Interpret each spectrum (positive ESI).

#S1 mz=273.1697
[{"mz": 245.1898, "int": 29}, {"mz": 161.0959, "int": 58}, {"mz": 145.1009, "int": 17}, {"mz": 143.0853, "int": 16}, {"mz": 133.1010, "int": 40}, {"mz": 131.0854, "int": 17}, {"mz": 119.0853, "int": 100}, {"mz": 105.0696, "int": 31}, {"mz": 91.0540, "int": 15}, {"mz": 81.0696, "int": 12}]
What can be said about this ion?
The ion is C14H25O5+. Estimated probability 0.99. Elutes at 8.8 min.

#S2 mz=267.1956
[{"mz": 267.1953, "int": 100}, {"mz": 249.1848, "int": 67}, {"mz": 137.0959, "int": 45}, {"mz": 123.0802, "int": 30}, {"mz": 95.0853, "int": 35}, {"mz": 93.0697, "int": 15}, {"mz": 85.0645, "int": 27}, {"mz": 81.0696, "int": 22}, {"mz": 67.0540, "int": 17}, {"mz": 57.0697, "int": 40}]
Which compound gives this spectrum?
Ion C16H27O3+, likely [M+H]+ of C16H26O3; structure open. Estimated probability 0.80. Elutes at 8.8 min.
Candidates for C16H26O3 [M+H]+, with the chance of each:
  9-(5-propylfuran-2-yl)nonanoic acid, CCCc1ccc(CCCCCCCCC(=O)O)o1: 16%
  5-Butyl-2-furanoctanoic acid, CCCCc1ccc(CCCCCCCC(=O)O)o1: 13%
  other: 71%

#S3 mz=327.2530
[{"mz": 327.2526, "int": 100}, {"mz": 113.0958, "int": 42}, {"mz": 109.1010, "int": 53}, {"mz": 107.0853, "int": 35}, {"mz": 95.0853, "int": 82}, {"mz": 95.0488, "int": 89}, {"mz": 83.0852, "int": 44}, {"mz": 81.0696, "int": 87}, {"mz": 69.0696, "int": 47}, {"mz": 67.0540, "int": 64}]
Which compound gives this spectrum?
The ion is C19H35O4+. Estimated probability 1.00. Elutes at 8.7 min.

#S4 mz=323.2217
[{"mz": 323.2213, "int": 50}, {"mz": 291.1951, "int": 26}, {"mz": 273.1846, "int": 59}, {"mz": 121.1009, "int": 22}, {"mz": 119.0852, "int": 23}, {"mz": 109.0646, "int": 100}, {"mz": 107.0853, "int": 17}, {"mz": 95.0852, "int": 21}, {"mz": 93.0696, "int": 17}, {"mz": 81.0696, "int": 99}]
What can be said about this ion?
The ion is C19H31O4+. Estimated probability 1.00. Elutes at 8.7 min.

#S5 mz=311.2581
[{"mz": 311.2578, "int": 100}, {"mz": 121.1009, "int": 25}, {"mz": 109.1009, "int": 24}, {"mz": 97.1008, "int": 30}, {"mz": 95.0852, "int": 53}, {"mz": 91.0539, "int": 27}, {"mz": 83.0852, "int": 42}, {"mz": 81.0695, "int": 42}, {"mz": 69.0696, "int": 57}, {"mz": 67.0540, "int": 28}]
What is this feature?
The ion is C19H35O3+. Class: Glycerolipids. Estimated probability 1.00. Elutes at 9.0 min.

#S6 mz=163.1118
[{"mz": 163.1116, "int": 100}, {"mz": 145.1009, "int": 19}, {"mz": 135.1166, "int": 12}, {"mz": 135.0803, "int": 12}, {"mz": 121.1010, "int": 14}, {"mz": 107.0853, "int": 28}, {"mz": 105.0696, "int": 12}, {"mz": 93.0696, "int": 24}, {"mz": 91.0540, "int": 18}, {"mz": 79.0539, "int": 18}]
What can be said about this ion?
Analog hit: Dihydrojasmonic Acid | CCCCCC1C(=O)CCC1CC(=O)O | [M+H-2H2O]+ | delta -14.0157 | -CH2. That gives C11H15O+. Treat the relationship as a lead only. Elutes at 8.8 min.

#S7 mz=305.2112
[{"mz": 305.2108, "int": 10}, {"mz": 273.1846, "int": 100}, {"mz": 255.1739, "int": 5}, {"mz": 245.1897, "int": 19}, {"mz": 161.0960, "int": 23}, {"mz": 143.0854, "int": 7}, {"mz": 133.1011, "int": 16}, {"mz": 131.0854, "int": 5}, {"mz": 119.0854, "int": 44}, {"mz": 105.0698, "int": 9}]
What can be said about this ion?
The ion is C19H29O3+. Estimated probability 1.00. Elutes at 8.7 min.

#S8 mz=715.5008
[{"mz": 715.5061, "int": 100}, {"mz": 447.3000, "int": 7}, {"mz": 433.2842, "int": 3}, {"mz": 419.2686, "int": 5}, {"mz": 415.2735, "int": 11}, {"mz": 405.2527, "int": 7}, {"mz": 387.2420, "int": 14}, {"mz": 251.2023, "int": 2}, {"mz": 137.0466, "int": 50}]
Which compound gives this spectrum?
Not annotated. Elutes at 8.9 min.

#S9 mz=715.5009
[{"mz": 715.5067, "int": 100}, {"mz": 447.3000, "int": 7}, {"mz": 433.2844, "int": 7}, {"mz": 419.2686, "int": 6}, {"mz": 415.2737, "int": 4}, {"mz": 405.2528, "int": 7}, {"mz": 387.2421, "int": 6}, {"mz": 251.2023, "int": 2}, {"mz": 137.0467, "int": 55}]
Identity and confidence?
Unassigned. Elutes at 9.0 min.

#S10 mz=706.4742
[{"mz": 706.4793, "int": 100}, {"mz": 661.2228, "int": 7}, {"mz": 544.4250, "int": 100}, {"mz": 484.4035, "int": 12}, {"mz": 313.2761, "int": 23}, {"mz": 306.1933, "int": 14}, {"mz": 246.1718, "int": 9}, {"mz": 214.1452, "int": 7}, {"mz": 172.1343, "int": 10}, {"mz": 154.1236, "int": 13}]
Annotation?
Unassigned. Elutes at 8.9 min.

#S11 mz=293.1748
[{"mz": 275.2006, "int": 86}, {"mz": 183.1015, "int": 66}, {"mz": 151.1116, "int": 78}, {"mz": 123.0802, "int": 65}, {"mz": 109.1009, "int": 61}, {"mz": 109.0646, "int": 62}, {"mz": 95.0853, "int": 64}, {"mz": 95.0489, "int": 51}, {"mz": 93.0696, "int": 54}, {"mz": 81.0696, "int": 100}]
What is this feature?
The ion is C17H25O4+. Another ion of the same compound would help confirm this. Estimated probability 0.98. Elutes at 8.7 min.

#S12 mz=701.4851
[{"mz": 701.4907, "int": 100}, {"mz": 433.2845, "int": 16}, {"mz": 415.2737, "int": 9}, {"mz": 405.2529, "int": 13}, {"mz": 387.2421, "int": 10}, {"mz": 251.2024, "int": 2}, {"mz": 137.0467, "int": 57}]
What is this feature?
Unassigned. Elutes at 8.6 min.

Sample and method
Mass spectrometer: Orbitrap Fusion Lumos
Method: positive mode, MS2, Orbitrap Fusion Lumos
Material: algal extract
Data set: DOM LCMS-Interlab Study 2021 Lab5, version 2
